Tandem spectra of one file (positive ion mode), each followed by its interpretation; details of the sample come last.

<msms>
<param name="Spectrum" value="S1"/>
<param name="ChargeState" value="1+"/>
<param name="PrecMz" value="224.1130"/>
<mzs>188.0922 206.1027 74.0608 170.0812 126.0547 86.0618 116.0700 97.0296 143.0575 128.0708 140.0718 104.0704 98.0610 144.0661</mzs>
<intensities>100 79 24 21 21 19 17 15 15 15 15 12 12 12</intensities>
<annotation>"C8H14NO4+ loss of 2 H2O" "C8H16NO5+ loss of H2O" "C3H8NO+" "C8H12NO3+ loss of 3 H2O" "C6H8NO2+ loss of C2H10O4" "" "C5H10NO2+" "C5H5O2+" "" "C6H10NO2+ loss of C2H8O4" "C7H10NO2+ loss of CH8O4" "C4H10NO2+" "C5H8NO+" "C6H10NO3+ loss of C2H8O3"</annotation>
</msms>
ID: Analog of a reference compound (CC(NC(C=O)C(O)C(O)C(O)CO)C(O)O); mass difference -30.0106, -CH2O. That gives C8H17NO6 ([M+H]+). The formula is firmer than the structure. Eluted at 0.3 min.

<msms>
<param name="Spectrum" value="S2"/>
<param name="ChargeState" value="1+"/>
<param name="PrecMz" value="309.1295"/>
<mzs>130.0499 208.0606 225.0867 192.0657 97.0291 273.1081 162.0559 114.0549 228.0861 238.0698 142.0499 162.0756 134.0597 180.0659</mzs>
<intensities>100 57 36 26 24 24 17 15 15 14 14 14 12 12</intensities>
<annotation>"C5H8NO3+" "C10H10NO4+" "C10H13N2O4+ loss of CH8O4" "C10H10NO3+" "C5H5O2+" "C11H17N2O6+ loss of 2 H2O" "C9H8NO2+" "C5H8NO2+" "C10H14NO5+ loss of CH7NO3" "" "C6H8NO3+" "C6H12NO4+" "C8H8NO+" "C9H10NO3+"</annotation>
</msms>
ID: Ion C11H21N2O8+, likely [M+H]+ of C11H20N2O8; structure open. Likely class: Carboxylic acids and derivatives. Eluted at 0.3 min.
Structure candidates for C11H20N2O8 [M+H]+, most likely first: NC(=O)CCC(NCC(=O)C(O)C(O)C(O)CO)C(=O)O (45%); NC(=O)CCC(NC(C=O)C(O)C(O)C(O)CO)C(=O)O (in silico) (3%); something else (52%)

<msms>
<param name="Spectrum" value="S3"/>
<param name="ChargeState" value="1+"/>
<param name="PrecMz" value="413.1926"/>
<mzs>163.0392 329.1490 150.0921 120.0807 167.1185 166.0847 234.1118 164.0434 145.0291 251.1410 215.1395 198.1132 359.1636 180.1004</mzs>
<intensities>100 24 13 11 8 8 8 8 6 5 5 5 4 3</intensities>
<annotation>"C9H7O3+" "C18H21N2O4+ loss of CH8O4" "C9H12NO+" "C8H10N+" "C9H15N2O+" "" "C13H16NO3+" "" "C9H5O2+" "" "C10H19N2O3+" "C10H16NO3+" "" ""</annotation>
</msms>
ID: Ion C19H29N2O8+, likely [M+H]+ of C19H28N2O8; structure open. Likely class: Cinnamic acids and derivatives. Eluted at 0.5 min.
Structure candidates for C19H28N2O8 [M+H]+, most likely first: O=C(C=Cc1ccc(O)c(O)c1)NCCCCNCC(=O)C(O)C(O)C(O)CO (in silico) (18%); something else (82%)

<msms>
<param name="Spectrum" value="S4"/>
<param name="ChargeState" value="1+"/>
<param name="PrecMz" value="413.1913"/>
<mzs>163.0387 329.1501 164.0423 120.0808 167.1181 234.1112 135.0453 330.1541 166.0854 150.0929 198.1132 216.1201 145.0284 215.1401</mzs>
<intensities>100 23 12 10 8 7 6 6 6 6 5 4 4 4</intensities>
<annotation>"C9H7O3+" "C18H21N2O4+ loss of CH8O4" "" "C8H10N+" "C9H15N2O+" "" "" "" "" "" "C10H16NO3+" "" "C9H5O2+" "C10H19N2O3+"</annotation>
</msms>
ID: Ion C19H29N2O8+, likely [M+H]+ of C19H28N2O8; structure open. Likely class: Cinnamic acids and derivatives. Eluted at 0.5 min.
Structure candidates for C19H28N2O8 [M+H]+, most likely first: O=C(C=Cc1ccc(O)c(O)c1)NCCCCNCC(=O)C(O)C(O)C(O)CO (in silico) (18%); something else (82%)

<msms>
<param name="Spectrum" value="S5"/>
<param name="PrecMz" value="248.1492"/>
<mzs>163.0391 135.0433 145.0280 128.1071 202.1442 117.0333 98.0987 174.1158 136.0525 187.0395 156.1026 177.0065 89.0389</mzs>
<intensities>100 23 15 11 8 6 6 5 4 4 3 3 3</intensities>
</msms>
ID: No confident match or formula. Eluted at 0.6 min.

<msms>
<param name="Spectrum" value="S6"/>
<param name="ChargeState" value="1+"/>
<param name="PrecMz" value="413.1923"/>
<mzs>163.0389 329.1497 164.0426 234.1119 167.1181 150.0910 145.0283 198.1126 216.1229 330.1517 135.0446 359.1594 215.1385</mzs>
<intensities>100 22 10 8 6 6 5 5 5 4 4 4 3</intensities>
<annotation>"C9H7O3+" "C18H21N2O4+ loss of CH8O4" "" "C13H16NO3+" "C9H15N2O+" "C9H12NO+" "C9H5O2+" "C10H16NO3+" "C10H18NO4+" "" "" "" ""</annotation>
</msms>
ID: Ion C19H29N2O8+, likely [M+H]+ of C19H28N2O8; structure open. Eluted at 0.7 min.
Structure candidates for C19H28N2O8 [M+H]+, most likely first: O=C(C=Cc1ccc(O)c(O)c1)NCCCCNCC(=O)C(O)C(O)C(O)CO (in silico) (17%); something else (83%)

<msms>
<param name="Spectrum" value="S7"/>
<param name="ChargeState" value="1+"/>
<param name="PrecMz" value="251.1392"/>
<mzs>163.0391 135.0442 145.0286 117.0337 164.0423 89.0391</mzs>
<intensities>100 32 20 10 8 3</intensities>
<annotation>"C9H7O3+ loss of C4H12N2" "C8H7O2+" "" "C8H5O+" "" ""</annotation>
</msms>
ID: Composition C13H19N2O3+; not identified further. Likely class: Cinnamic acids and derivatives. Eluted at 0.7 min.

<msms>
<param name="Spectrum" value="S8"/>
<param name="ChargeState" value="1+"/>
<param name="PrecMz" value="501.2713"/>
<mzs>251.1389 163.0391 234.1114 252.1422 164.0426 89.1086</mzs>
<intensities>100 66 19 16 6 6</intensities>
<annotation>"C13H19N2O3+" "C9H7O3+" "C11H14N4O2+•" "" "" ""</annotation>
</msms>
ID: Composition C26H37N4O6+; not identified further. Likely class: Cinnamic acids and derivatives. Eluted at 0.7 min.

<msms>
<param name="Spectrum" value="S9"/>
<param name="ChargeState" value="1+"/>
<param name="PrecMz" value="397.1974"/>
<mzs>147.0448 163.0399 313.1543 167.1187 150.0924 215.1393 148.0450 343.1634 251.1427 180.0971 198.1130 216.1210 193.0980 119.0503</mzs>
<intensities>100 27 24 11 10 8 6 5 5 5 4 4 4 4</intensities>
<annotation>"C9H7O2+" "C9H7O3+" "C18H21N2O3+ loss of CH8O4" "C9H15N2O+" "C9H12NO+" "C10H19N2O3+" "" "" "C18H19O+" "" "C10H16NO3+" "" "" ""</annotation>
</msms>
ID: Ion C19H29N2O7+, likely [M+H]+ of C19H28N2O7; structure open. Likely class: Cinnamic acids and derivatives. Eluted at 0.8 min.
Structure candidates for C19H28N2O7 [M+H]+, most likely first: O=C(C=Cc1ccc(O)cc1)NCCCCNCC(=O)C(O)C(O)C(O)CO (in silico) (22%); something else (78%)

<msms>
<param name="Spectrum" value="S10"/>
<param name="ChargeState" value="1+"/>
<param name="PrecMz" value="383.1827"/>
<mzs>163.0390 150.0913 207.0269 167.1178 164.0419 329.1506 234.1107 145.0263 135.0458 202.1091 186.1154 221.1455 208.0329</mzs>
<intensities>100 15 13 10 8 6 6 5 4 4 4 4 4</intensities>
<annotation>"C9H7O3+" "C9H12NO+" "" "C9H15N2O+" "" "C18H21N2O4+ loss of 3 H2O" "" "" "" "" "" "" ""</annotation>
</msms>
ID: Ion C18H27N2O7+; neutral C18H26N2O7, RDBE 7; structure open. Eluted at 0.8 min.

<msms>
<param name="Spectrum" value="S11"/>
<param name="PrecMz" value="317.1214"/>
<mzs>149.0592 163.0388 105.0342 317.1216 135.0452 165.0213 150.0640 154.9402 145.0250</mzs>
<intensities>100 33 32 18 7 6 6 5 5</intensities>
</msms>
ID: No annotation. Eluted at 0.8 min.

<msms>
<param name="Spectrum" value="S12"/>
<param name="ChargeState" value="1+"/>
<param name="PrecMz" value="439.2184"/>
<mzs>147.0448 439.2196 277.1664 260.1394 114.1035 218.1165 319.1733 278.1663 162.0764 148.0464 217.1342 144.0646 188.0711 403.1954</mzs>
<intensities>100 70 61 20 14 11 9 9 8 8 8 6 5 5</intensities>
<annotation>"C9H7O2+" "C20H31N4O7+ precursor" "C14H21N4O2+" "C14H18N3O2+" "C5H12N3+" "C11H14N4O+•" "" "C18H20N3+" "C6H12NO4+" "" "C13H17N2O+" "" "C11H10NO2+" ""</annotation>
</msms>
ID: Ion C20H31N4O7+, likely [M+H]+ of C20H30N4O7; structure open. Likely class: Cinnamic acids and derivatives. Eluted at 0.9 min.
Structure candidates for C20H30N4O7 [M+H]+, most likely first: N=C(NCCCCNC(=O)C=Cc1ccc(O)cc1)NC1OC(CO)C(O)C(O)C1O (in silico) (15%); something else (85%)

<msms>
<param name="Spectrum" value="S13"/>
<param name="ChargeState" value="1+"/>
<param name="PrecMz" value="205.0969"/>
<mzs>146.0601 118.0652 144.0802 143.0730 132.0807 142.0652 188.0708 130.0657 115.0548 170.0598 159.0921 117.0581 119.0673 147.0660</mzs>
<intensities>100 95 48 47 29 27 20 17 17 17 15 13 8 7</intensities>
<annotation>"C9H8NO+ loss of C2H5NO" "C8H8N+ (piece *c1c[nH]c2ccccc12)" "C10H10N+ loss of CH3NO2" "C10H9N+•" "C9H10N+ (piece *Cc1c[nH]c2ccccc12)" "C10H8N+ loss of CH5NO2" "C11H10NO2+ loss of NH3" "C9H8N+ indolylmethyl (quinolinium)" "C9H7+ loss of C2H6N2O2" "C11H8NO+ loss of H2O + NH3" "C10H11N2+ tryptophan immonium" "C8H7N+•" "" ""</annotation>
</msms>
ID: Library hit: Tryptophan; C11H12N2O2; [M+H]+; NC(Cc1c[nH]c2ccccc12)C(=O)O. Belongs to Organoheterocyclic compounds / Indoles and derivatives. Eluted at 0.9 min.

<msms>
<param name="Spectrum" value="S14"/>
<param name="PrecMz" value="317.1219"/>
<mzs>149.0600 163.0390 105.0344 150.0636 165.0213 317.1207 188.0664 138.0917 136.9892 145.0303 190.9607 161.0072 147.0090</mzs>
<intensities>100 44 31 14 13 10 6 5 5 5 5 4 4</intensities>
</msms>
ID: Unknown. Eluted at 0.9 min.

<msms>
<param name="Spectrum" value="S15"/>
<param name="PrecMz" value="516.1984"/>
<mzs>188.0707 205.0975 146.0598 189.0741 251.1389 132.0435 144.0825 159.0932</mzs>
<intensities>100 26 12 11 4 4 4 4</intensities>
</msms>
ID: No annotation. Eluted at 0.9 min.

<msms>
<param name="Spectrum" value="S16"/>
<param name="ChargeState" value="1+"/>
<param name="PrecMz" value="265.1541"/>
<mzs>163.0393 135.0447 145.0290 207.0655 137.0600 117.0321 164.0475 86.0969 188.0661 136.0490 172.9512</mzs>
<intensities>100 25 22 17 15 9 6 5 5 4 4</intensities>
<annotation>"C9H7O3+" "C8H7O2+" "C9H5O2+" "" "C8H9O2+" "" "" "C5H12N+" "" "" ""</annotation>
</msms>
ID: Ion C14H21N2O3+, likely [M+H]+ of C14H20N2O3; structure open. Likely class: Cinnamic acids and derivatives. Eluted at 1.0 min.
Structure candidates for C14H20N2O3 [M+H]+, most likely first: N-(5-aminopentyl)-3-(3,4-dihydroxyphenyl)prop-2-enamide, NCCCCCNC(=O)C=Cc1ccc(O)c(O)c1 (in silico) (21%); something else (79%)

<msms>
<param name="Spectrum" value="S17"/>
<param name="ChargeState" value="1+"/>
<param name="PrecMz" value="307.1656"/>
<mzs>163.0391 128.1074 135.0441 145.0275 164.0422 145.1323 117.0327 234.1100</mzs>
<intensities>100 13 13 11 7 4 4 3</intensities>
<annotation>"C9H7O3+" "C7H14NO+" "C8H7O2+" "" "" "" "" ""</annotation>
</msms>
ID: Ion C16H23N2O4+, likely [M+H]+ of C16H22N2O4; structure open. Likely class: Cinnamic acids and derivatives. Eluted at 1.0 min.
Structure candidates for C16H22N2O4 [M+H]+, most likely first: CCC(=O)NCCCCNC(=O)C=Cc1ccc(O)c(O)c1 (in silico) (16%); CC(=O)NCCCCCNC(=O)C=Cc1ccc(O)c(O)c1 (in silico) (5%); something else (79%)

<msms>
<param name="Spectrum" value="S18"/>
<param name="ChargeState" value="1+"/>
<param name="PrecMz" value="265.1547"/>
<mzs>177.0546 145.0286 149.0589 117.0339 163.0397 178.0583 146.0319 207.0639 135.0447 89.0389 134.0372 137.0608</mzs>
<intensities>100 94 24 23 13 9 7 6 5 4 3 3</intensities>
<annotation>"C10H9O3+ feruloyl acylium" "C9H5O2+" "" "C8H5O+" "" "" "" "" "C8H7O2+" "C7H5+" "" ""</annotation>
</msms>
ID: [M+H]+ of Feruloylputrescine (C14H20N2O3); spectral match. COc1cc(C=CC(=O)NCCCCN)ccc1O. Class: Phenylpropanoids and polyketides / Cinnamic acids and derivatives. Eluted at 1.0 min.

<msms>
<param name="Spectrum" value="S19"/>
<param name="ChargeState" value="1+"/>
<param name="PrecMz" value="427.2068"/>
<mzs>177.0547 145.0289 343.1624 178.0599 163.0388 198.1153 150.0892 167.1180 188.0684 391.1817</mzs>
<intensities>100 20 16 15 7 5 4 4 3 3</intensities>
<annotation>"C10H9O3+" "C9H5O2+" "C16H25NO7+•" "" "C9H7O3+" "" "" "" "" ""</annotation>
</msms>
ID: Ion C20H31N2O8+, likely [M+H]+ of C20H30N2O8; structure open. Likely class: Cinnamic acids and derivatives. Eluted at 1.0 min.
Structure candidates for C20H30N2O8 [M+H]+, most likely first: COc1cc(C=CC(=O)NCCCCNCC(=O)C(O)C(O)C(O)CO)ccc1O (in silico) (22%); something else (78%)

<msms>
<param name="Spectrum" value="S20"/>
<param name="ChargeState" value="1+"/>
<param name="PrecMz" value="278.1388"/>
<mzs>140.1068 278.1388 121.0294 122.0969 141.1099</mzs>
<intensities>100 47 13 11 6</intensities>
<annotation>"C8H14NO+" "C15H20NO4+ precursor" "C7H5O2+" "C8H12N+" ""</annotation>
</msms>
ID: Ion C15H20NO4+, likely [M+H]+ of C15H19NO4; structure open. Likely class: Benzene and substituted derivatives. Eluted at 1.3 min.

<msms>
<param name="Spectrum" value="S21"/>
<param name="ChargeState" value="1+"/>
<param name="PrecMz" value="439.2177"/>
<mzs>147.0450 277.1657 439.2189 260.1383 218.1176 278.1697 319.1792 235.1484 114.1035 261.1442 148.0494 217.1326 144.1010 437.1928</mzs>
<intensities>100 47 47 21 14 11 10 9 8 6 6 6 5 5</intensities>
<annotation>"C9H7O2+" "C14H21N4O2+" "C20H31N4O7+ precursor" "" "C13H16NO2+" "" "C18H25NO4+•" "C18H19+" "C5H12N3+" "" "" "" "" ""</annotation>
</msms>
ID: Ion C20H31N4O7+, likely [M+H]+ of C20H30N4O7; structure open. Likely class: Cinnamic acids and derivatives. Eluted at 1.6 min.
Structure candidates for C20H30N4O7 [M+H]+, most likely first: N=C(NCCCCNC(=O)C=Cc1ccc(O)cc1)NC1OC(CO)C(O)C(O)C1O (in silico) (15%); something else (85%)

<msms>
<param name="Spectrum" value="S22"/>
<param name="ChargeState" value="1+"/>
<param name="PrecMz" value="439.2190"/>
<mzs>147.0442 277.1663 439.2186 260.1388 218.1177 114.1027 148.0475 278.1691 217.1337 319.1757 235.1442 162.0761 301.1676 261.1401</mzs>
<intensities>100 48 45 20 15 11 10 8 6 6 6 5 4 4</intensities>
<annotation>"C9H7O2+" "C14H21N4O2+" "C20H31N4O7+ precursor" "C14H18N3O2+" "C13H16NO2+" "C5H12N3+" "" "" "C13H17N2O+" "" "C13H19N2O2+" "C6H12NO4+" "" ""</annotation>
</msms>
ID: Ion C20H31N4O7+, likely [M+H]+ of C20H30N4O7; structure open. Likely class: Cinnamic acids and derivatives. Eluted at 1.7 min.
Structure candidates for C20H30N4O7 [M+H]+, most likely first: N=C(NCCCCNC(=O)C=Cc1ccc(O)cc1)NC1OC(CO)C(O)C(O)C1O (in silico) (15%); something else (85%)

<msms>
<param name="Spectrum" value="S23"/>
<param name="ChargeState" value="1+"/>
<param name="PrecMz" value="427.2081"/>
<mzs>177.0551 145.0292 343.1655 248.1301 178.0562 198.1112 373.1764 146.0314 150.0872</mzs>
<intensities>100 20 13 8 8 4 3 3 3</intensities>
<annotation>"C10H9O3+" "C9H5O2+" "C19H23N2O4+ loss of CH8O4" "" "" "" "" "" ""</annotation>
</msms>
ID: Ion C20H31N2O8+, likely [M+H]+ of C20H30N2O8; structure open. Likely class: Cinnamic acids and derivatives. Eluted at 1.8 min.
Structure candidates for C20H30N2O8 [M+H]+, most likely first: COc1cc(C=CC(=O)NCCCCNCC(=O)C(O)C(O)C(O)CO)ccc1O (in silico) (21%); something else (79%)

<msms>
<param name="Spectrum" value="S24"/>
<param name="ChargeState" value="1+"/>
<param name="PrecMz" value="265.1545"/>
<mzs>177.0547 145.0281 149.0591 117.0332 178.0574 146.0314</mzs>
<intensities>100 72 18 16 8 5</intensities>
<annotation>"C10H9O3+ feruloyl acylium" "C9H5O2+" "C9H9O2+ (piece *C=Cc1ccc(O)c(OC)c1)" "C8H5O+" "" ""</annotation>
</msms>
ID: Neutral formula C14H20N2O3 ([M+H]+); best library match Feruloylputrescine, SMILES COc1cc(C=CC(=O)NCCCCN)ccc1O. Belongs to Cinnamic acids and derivatives. Eluted at 1.8 min.

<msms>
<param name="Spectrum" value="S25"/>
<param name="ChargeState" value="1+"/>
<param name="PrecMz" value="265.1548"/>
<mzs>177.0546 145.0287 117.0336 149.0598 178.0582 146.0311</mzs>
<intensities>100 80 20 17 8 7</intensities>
<annotation>"C10H9O3+ feruloyl acylium" "C9H5O2+" "C8H5O+" "C9H9O2+ (piece *C=Cc1ccc(O)c(OC)c1)" "" ""</annotation>
</msms>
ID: Putatively Feruloylputrescine (C14H20N2O3, [M+H]+): COc1cc(C=CC(=O)NCCCCN)ccc1O. (Cinnamic acids and derivatives). Eluted at 1.9 min.

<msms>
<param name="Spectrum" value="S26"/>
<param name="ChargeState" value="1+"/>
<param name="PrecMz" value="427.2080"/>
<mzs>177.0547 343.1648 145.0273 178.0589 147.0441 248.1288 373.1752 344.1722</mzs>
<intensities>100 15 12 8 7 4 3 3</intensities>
<annotation>"C10H9O3+" "C19H23N2O4+ loss of CH8O4" "" "" "C9H7O2+" "C14H18NO3+" "" ""</annotation>
</msms>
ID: Ion C20H31N2O8+, likely [M+H]+ of C20H30N2O8; structure open. Likely class: Cinnamic acids and derivatives. Eluted at 1.9 min.
Structure candidates for C20H30N2O8 [M+H]+, most likely first: COc1cc(C=CC(=O)NCCCCNCC(=O)C(O)C(O)C(O)CO)ccc1O (in silico) (21%); something else (79%)

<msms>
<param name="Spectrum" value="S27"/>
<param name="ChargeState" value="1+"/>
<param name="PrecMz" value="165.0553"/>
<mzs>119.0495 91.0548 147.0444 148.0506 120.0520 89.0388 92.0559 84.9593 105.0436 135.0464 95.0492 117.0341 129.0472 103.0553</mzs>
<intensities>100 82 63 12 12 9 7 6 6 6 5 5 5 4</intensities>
<annotation>"C8H7O+ loss of CH2O2" "C7H7+ loss of C2H2O3" "C9H7O2+ loss of H2O" "" "" "C7H5+ loss of C2H4O3" "" "" "" "" "C6H7O+ loss of C3H2O2" "C8H5O+ loss of CH4O2" "" "C8H7+ loss of CH2O3"</annotation>
</msms>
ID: Composition C9H9O3+; not identified further. Likely class: Cinnamic acids and derivatives. Eluted at 1.9 min.

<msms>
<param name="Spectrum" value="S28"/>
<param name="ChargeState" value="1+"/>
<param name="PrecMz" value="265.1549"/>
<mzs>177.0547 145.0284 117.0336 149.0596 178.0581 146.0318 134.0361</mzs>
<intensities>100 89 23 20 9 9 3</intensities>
<annotation>"C10H9O3+ feruloyl acylium" "C9H5O2+" "C8H5O+" "C9H9O2+ (piece *C=Cc1ccc(O)c(OC)c1)" "" "" ""</annotation>
</msms>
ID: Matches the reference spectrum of Feruloylputrescine. Formula C14H20N2O3, ion [M+H]+, structure COc1cc(C=CC(=O)NCCCCN)ccc1O. Stereochemistry is not determined. (Phenylpropanoids and polyketides / Cinnamic acids and derivatives). Eluted at 1.9 min.

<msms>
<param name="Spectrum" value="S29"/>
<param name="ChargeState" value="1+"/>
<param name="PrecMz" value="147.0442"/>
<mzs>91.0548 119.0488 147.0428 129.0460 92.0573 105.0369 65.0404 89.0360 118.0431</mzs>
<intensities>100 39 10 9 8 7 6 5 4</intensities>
<annotation>"C7H7+ loss of C2O2" "C8H7O+ loss of CO" "C9H7O2+ precursor" "" "" "" "" "" ""</annotation>
</msms>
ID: Composition C9H7O2+; not identified further. Eluted at 1.9 min.

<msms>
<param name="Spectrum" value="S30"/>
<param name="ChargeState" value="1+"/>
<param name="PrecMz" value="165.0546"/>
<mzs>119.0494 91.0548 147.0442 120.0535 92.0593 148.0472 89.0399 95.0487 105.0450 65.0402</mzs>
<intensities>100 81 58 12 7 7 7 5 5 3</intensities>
<annotation>"C8H7O+ loss of CH2O2" "C7H7+ loss of C2H2O3" "C9H7O2+ loss of H2O" "" "" "" "" "C6H7O+ loss of C3H2O2" "" ""</annotation>
</msms>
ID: Composition C9H9O3+; not identified further. Likely class: Cinnamic acids and derivatives. Eluted at 1.9 min.

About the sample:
Source given for the study: food metagenome
MS platform: maXis
Run details: material: thai pepper; method: dilution 1x
Study: GFOP - subsets - Qemistree
